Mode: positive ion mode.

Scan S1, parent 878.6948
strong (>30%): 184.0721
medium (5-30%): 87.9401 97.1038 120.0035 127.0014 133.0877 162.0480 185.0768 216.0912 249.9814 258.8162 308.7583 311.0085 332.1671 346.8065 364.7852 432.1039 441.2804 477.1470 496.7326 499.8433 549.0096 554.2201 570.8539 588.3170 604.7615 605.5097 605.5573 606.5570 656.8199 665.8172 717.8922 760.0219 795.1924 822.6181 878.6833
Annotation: Lipid: PC O-44:5 (C52H96NO7P, [M+H]+). Only the total of carbons and double bonds is known. RT = 7.4 min.
Fragment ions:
  127.0014: C5H3O4+
  184.0721: C5H15NO4P+
  441.2804: C31H37O2+

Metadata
Sample origin: Homo sapiens
MS platform: maXis
Run details: material: mouth rinse; method: C18 reversed-phase, positive ESI, maXis qTOF
Title: Cross Sectional CF Sputum Samples
Repository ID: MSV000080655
